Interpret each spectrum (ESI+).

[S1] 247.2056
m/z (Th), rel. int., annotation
81.070, 26, C6H9+
95.086, 28, C7H11+
107.086, 25, C8H11+
109.101, 31, C8H13+
119.086, 16, C9H11+
121.101, 22, C9H13+
124.087, 27, 
133.101, 17, C10H13+
135.117, 17, C10H15+
145.101, 16, C11H13+
147.117, 20, C11H15+
159.117, 17, C12H15+ (loss of C5H12O)
161.132, 19, C12H17+ (loss of C5H10O)
173.132, 23, C13H17+ (loss of C4H10O)
187.148, 13, C14H19+ (loss of C3H8O)
229.195, 63, C17H25+ (loss of H2O)
230.198, 17, 
247.206, 100, C17H27O+ (precursor)
What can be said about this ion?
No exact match. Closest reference: FA 18:2 ([M+H-H2O]+ 263.2369), shifted by -16.0313 (-CH4). That gives C17H27O+. Treat the relationship as a lead only. RT 5.2 min.

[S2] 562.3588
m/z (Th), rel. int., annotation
85.102, 16, C6H13+
87.045, 7, C4H7O2+
89.060, 100, C4H9O2+
90.064, 5, 
97.102, 4, C7H13+
117.091, 7, C6H13O2+
133.086, 59, C6H13O3+
134.089, 4, 
177.112, 20, C8H17O4+
271.263, 9, C17H35O2+
283.175, 19, C12H27O7+
283.262, 6, C18H35O2+
315.289, 4, C19H39O3+
465.378, 63, C25H53O7+ (loss of H3NO3S)
466.381, 20, 
482.405, 9, 
Annotation?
Ion C25H56NO10S+, likely [M+NH4]+ of C25H52O10S; structure open. RT 5.7 min.
Chance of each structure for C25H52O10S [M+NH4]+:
CCCCCCCCCCCCCOCCOCCOCCOCCOCCOCCOS(=O)(=O)O, p=47%
not listed, p=53%

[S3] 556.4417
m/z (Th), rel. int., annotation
85.102, 17, C6H13+
87.045, 5, C4H7O2+
89.060, 100, C4H9O2+
90.064, 4, 
97.102, 4, 
117.091, 7, C6H13O2+
133.086, 54, C6H13O3+
134.089, 4, 
177.112, 18, C8H17O4+
257.247, 7, C16H33O2+
301.273, 4, 
371.228, 5, C16H35O9+
539.415, 8, C28H59O9+ (loss of NH3)
540.420, 3, 
What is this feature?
The ion is C28H62NO9+. RT 5.4 min.

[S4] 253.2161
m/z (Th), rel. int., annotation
81.070, 75, C6H9+
83.086, 68, C6H11+
93.070, 28, C7H9+
95.086, 100, C7H11+
97.102, 63, C7H13+
107.086, 30, C8H11+
109.101, 59, C8H13+
111.117, 32, C8H15+
119.086, 24, C9H11+
121.101, 39, C9H13+
123.117, 33, C9H15+
133.101, 30, C10H13+
135.117, 41, C10H15+
147.117, 29, 
149.133, 24, C11H17+
161.132, 25, 
217.195, 65, C16H25+ (loss of 2 H2O)
235.205, 45, C16H27O+ (loss of H2O)
Identity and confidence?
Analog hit: FA 18:2 | [M+H]+ | delta -28.0313 | -C2H4. Likely C16H28O2, observed as [M+H]+. Suggests C2H4 fewer (chain two carbons shorter). The formula is firmer than the structure. RT 5.2 min.

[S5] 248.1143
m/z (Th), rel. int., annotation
95.062, 10, 
110.072, 12, C5H8N3+
112.088, 12, 
120.057, 7, 
124.087, 22, C6H10N3+
136.089, 7, 
137.082, 56, C6H9N4+
161.082, 100, C8H9N4+ (loss of C3H5NO2)
162.088, 9, 
163.100, 7, 
165.079, 13, C9H11NO2+•
165.116, 6, 
179.093, 76, C8H11N4O+ (loss of C3H3NO)
180.098, 8, 
202.109, 11, C10H12N5+ (loss of CH2O2)
206.143, 7, 
207.087, 13, C9H11N4O2+ (loss of C2H3N)
220.119, 27, C10H14N5O+ (loss of CO)
What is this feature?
Ion C11H14N5O2+; neutral C11H13N5O2, RDBE 8; structure open. RT 7.4 min.

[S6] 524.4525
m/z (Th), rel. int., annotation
83.086, 5, C6H11+
85.102, 17, C6H13+
87.045, 5, C4H7O2+
89.060, 100, 
90.064, 4, 
97.102, 7, C7H13+
117.091, 5, C6H13O2+
133.086, 56, 
177.112, 20, 
283.175, 17, C12H27O7+
313.309, 4, 
401.234, 4, 
445.261, 18, 
446.263, 5, 
479.394, 8, C26H55O7+ (loss of C2H7N)
507.425, 10, C28H59O7+ (loss of NH3)
508.429, 5, 
524.453, 7, C28H62NO7+ (precursor)
Annotation?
Ion C28H62NO7+, likely [M+NH4]+ of C28H58O7; structure open. RT 6.0 min.
Chance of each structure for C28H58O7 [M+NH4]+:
CCCCCCCCCCCCCCCCOCCOCCOCCOCCOCCOCCO, p=44%
not listed, p=56%

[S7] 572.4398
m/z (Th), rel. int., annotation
85.102, 22, C6H13+
87.045, 9, C4H7O2+
89.060, 100, C4H9O2+
90.063, 5, 
102.068, 4, 
117.091, 6, C6H13O2+
121.065, 5, C8H9O+
133.086, 54, C6H13O3+
134.089, 4, 
141.164, 4, 
177.112, 18, C8H17O4+
185.190, 3, 
221.138, 3, 
229.216, 6, C14H29O2+
273.242, 4, C16H33O3+
415.253, 3, 
555.410, 7, C28H59O10+ (loss of NH3)
Which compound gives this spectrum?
Ion C28H62NO10+, likely [M+NH4]+ of C28H58O10; structure open. RT 5.2 min.
Chance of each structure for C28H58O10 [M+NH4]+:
CCCCCCCCCCOCCOCCOCCOCCOCCOCCOCCOCCOCCO, p=46%
CC(C)CCCCCCCOCCOCCOCCOCCOCCOCCOCCOCCOCCO, p=5%
not listed, p=49%

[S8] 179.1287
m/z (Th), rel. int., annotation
95.061, 26, C5H7N2+ (loss of C4H8N2)
96.056, 8, C4H6N3+ (loss of C5H9N)
97.076, 14, C5H9N2+ (loss of C4H6N2)
110.072, 22, C5H8N3+ (loss of C4H7N)
111.092, 9, C6H11N2+ (loss of C3H4N2)
111.969, 8, 
112.087, 16, C5H10N3+ (loss of C4H5N)
116.972, 18, 
120.056, 7, C6H6N3+ (loss of C3H9N)
122.071, 13, C6H8N3+ (loss of C3H7N)
136.087, 25, C7H10N3+ (loss of C2H5N)
137.082, 100, C6H9N4+ (loss of C3H6)
138.102, 22, C7H12N3+ (loss of C2H3N)
139.098, 12, C6H11N4+ (loss of C3H4)
139.988, 9, 
161.082, 8, 
162.102, 11, C9H12N3+ (loss of NH3)
179.129, 29, C9H15N4+ (precursor)
Best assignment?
The ion is C9H15N4+. RT 7.2 min.

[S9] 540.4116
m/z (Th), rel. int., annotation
81.070, 13, C6H9+
89.060, 6, C4H9O2+
93.070, 4, C7H9+
95.086, 5, C7H11+
97.065, 7, C6H9O+
99.081, 36, C6H11O+
101.097, 10, C6H13O+
107.086, 6, C8H11+
109.102, 5, C8H13+
115.076, 32, C6H11O2+
117.091, 16, C6H13O2+
125.096, 7, C8H13O+
157.122, 100, C9H17O2+
158.126, 11, 
175.135, 8, 
199.169, 11, C12H23O2+
215.164, 11, C12H23O3+
447.345, 5, 
Identity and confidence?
Ion C27H58NO9+, likely [M+NH4]+ of C27H54O9; structure open. Likely class: Organooxygen compounds. RT 5.1 min.
Chance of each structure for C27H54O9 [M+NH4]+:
C=CCOCC(C)OCC(C)OCC(C)OCC(C)OCC(C)OCC(C)OCC(C)OCC(C)O (in silico), p=20%
not listed, p=80%

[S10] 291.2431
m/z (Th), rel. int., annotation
81.070, 67, C6H9+
87.056, 28, C3H7N2O+
93.070, 23, C7H9+
95.086, 48, C7H11+
98.097, 53, C6H12N+
107.086, 38, C8H11+
109.101, 33, C8H13+
121.101, 40, C9H13+
123.117, 19, C9H15+
135.117, 40, C10H15+
141.102, 100, C7H13N2O+
149.132, 53, C11H17+
151.112, 42, C10H15O+
161.132, 16, C12H17+
175.148, 26, C13H19+
231.211, 47, C17H27+ (loss of CH4N2O)
248.237, 23, C17H30N+ (loss of HNCO)
291.243, 86, C18H31N2O+ (precursor)
What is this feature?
Ion formula probably C18H31N2O+. RT 5.2 min.

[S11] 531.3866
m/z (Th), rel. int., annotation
81.071, 1, C6H9+
87.045, 1, C4H7O2+
89.060, 2, 
95.086, 1, C7H11+
107.086, 1, C8H11+
110.072, 1, 
117.091, 1, C6H13O2+
119.086, 1, C9H11+
433.156, 1, 
531.387, 100, C27H56NaO8+ (precursor)
Annotation?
Ion C27H56NaO8+, likely [M+Na]+ of C27H56O8; structure open. Likely class: Organooxygen compounds. This ion alone may not settle the call. RT 5.7 min.

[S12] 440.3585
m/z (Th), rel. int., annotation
81.070, 19, C6H9+
83.086, 11, C6H11+
85.102, 19, C6H13+
89.060, 100, C4H9O2+
93.070, 20, C7H9+
95.086, 26, C7H11+
107.086, 19, C8H11+
109.102, 21, C8H13+
119.086, 13, C9H11+
121.101, 14, C9H13+
133.086, 60, C6H13O3+
133.103, 11, 
147.117, 13, C11H15+
177.112, 16, C8H17O4+
283.175, 16, C12H27O7+
399.178, 69, 
400.181, 12, 
423.329, 20, 
Annotation?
Ion C22H50NO7+, likely [M+NH4]+ of C22H46O7; structure open. Likely class: Organooxygen compounds. RT 5.3 min.
Chance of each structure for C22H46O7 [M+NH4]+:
CCCCCCCCCCOCCOCCOCCOCCOCCOCCO, p=43%
not listed, p=57%

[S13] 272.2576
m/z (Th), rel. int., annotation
81.070, 20, C6H9+
83.086, 10, C6H11+
85.102, 24, C6H13+
90.055, 98, C3H8NO2+
95.086, 35, C7H11+
97.102, 11, C7H13+
107.086, 5, C8H11+
109.101, 21, C8H13+
111.117, 6, C8H15+
121.101, 6, C9H13+
123.117, 8, C9H15+
147.117, 4, C11H15+
211.206, 7, C14H27O+ (loss of C2H7NO)
240.232, 10, 
254.248, 23, C16H32NO+ (loss of H2O)
255.231, 74, C16H31O2+ (loss of NH3)
256.235, 16, 
272.258, 100, C16H34NO2+ (precursor)
What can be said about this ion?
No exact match. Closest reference: Heptadecanoyl Ethanolamide, CCCCCCCCCCCCCCCCC(=O)NCCO ([M+H]+ 314.3054), shifted by -42.0470 (-C3H6). So [M+H]+ of C16H33NO2. Treat the relationship as a lead only. RT 5.3 min.

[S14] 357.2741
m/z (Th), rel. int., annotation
81.070, 7, C6H9+
83.061, 14, C4H7N2+
84.045, 25, C4H6NO+
93.070, 4, C7H9+
95.086, 10, C7H11+
97.102, 4, C7H13+
101.071, 9, C4H9N2O+
107.086, 4, C8H11+
109.102, 8, C8H13+
121.101, 3, C9H13+
129.066, 40, C5H9N2O2+
130.050, 100, C5H8NO3+
131.053, 7, 
147.076, 35, C5H11N2O3+
149.060, 6, C9H9O2+
211.209, 3, 
228.232, 9, C14H30NO+
357.275, 4, C19H37N2O4+ (precursor)
What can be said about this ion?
Putatively Gln-C14:0 (C19H36N2O4, [M+H]+): CCCCCCCCCCCCCC(=O)NC(CCC(N)=O)C(=O)O Chain isomers are possible. RT 5.1 min.

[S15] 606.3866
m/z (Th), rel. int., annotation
85.102, 17, C6H13+
87.045, 6, C4H7O2+
89.060, 100, C4H9O2+
90.063, 4, 
97.102, 5, C7H13+
117.091, 19, C6H13O2+
133.086, 58, C6H13O3+
175.133, 6, C9H19O3+
177.112, 21, C8H17O4+
221.138, 4, C10H21O5+
271.263, 9, C17H35O2+
283.263, 6, C18H35O2+
315.289, 6, C19H39O3+
327.201, 13, 
509.404, 43, C27H57O8+ (loss of H3NO3S)
510.408, 17, 
526.431, 15, 
527.434, 6, 
Which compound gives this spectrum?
Ion C27H60NO11S+, likely [M+NH4]+ of C27H56O11S; structure open. RT 5.8 min.
Chance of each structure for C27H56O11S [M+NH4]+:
CCCCCCCCCCCCCOCCOCCOCCOCCOCCOCCOCCOS(=O)(=O)O, p=47%
not listed, p=53%

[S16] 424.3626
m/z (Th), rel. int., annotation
85.102, 12, C6H13+
89.060, 69, 
90.063, 3, 
97.102, 3, 
126.092, 3, 
133.086, 36, 
177.112, 8, 
239.149, 12, C10H23O6+
257.247, 3, 
322.310, 100, C21H40NO+
323.313, 17, 
342.269, 7, 
407.336, 16, C22H47O6+ (loss of NH3)
408.340, 5, 
Which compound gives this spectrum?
The ion is C22H50NO6+. RT 5.3 min.

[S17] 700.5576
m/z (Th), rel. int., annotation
83.086, 6, C6H11+
85.102, 38, C6H13+
87.045, 14, C4H7O2+
89.060, 100, C4H9O2+
97.102, 9, C7H13+
99.117, 7, C7H15+
111.117, 7, C8H15+
113.133, 5, C8H17+
117.091, 23, C6H13O2+
131.107, 6, C7H15O2+
133.086, 27, C6H13O3+
161.117, 5, C8H17O3+
177.112, 14, C8H17O4+
221.138, 4, C10H21O5+
257.247, 13, C16H33O2+
301.273, 5, C18H37O3+
447.347, 4, 
575.413, 4, 
Best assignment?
Ion C36H78NO11+, likely [M+NH4]+ of C36H74O11; structure open. Likely class: Organooxygen compounds. RT 5.8 min.
Chance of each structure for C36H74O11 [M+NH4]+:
CCCCCCCCCCCCCCCCOCCOCCOCCOCCOCCOCCOCCOCCOCCOCCO, p=50%
not listed, p=50%

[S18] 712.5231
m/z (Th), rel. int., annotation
81.070, 10, C6H9+
83.086, 5, C6H11+
87.045, 5, C4H7O2+
89.060, 36, C4H9O2+
95.086, 10, C7H11+
99.044, 5, C5H7O2+
109.102, 6, C8H13+
111.081, 6, C7H11O+
115.112, 5, C7H15O+
117.091, 7, C6H13O2+
121.101, 11, C9H13+
133.086, 22, C6H13O3+
135.117, 6, C10H15+
173.154, 8, C10H21O2+
177.112, 7, C8H17O4+
219.211, 8, C16H27+
281.247, 100, C18H33O2+
282.251, 23, 
Annotation?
Ion C36H74NO12+, likely [M+NH4]+ of C36H70O12; structure open. RT 5.7 min.
Chance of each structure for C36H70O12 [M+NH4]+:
CCCCCCC(O)CC=CCCCCCCCC(=O)OCCOCCOCCOCCOCCOCCOCCOCCOCCO (in silico), p=7%
CCCCCCC=CCCCCCCCC(=O)OCCOCCOCCOCCOCCOCCOCCOCCOCCOCCO (in silico), p=3%
not listed, p=90%

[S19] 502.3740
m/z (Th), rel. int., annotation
85.102, 19, C6H13+
87.045, 7, C4H7O2+
89.060, 100, 
121.065, 40, C8H9O+
133.086, 65, 
147.080, 9, C10H11O+
165.091, 31, C10H13O2+
177.112, 18, 
209.117, 10, C12H17O3+
239.148, 5, C10H23O6+
247.205, 17, C17H27O+
291.232, 24, 
292.235, 5, 
359.206, 36, C18H31O7+
360.209, 9, 
407.336, 20, C22H47O6+ (loss of C5H5NO)
485.347, 19, C27H49O7+ (loss of NH3)
486.351, 8, 
What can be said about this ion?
The ion is C27H52NO7+. RT 5.5 min.

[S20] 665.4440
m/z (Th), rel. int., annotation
81.070, 3, C6H9+
87.045, 4, C4H7O2+
89.060, 16, C4H9O2+
93.071, 2, 
95.086, 3, C7H11+
107.086, 5, C8H11+
109.101, 3, C8H13+
119.086, 3, C9H11+
121.066, 2, 
121.101, 3, C9H13+
125.096, 3, C8H13O+
133.086, 9, C6H13O3+
133.103, 2, 
149.096, 3, C10H13O+
167.107, 3, C10H15O2+
177.114, 4, 
355.152, 11, 
665.445, 100, C32H66NaO12+ (precursor)
Identity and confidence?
Ion C32H66NaO12+, likely [M+Na]+ of C32H66O12; structure open. Likely class: Organooxygen compounds. This ion alone may not settle the call. RT 5.2 min.

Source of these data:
Listed for the study as a whole: Homo sapiens, environmental samples
Acquired on: Orbitrap (Q-Exactive)
Study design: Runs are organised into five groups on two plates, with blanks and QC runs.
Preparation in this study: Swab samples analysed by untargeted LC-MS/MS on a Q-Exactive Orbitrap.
Material: swab
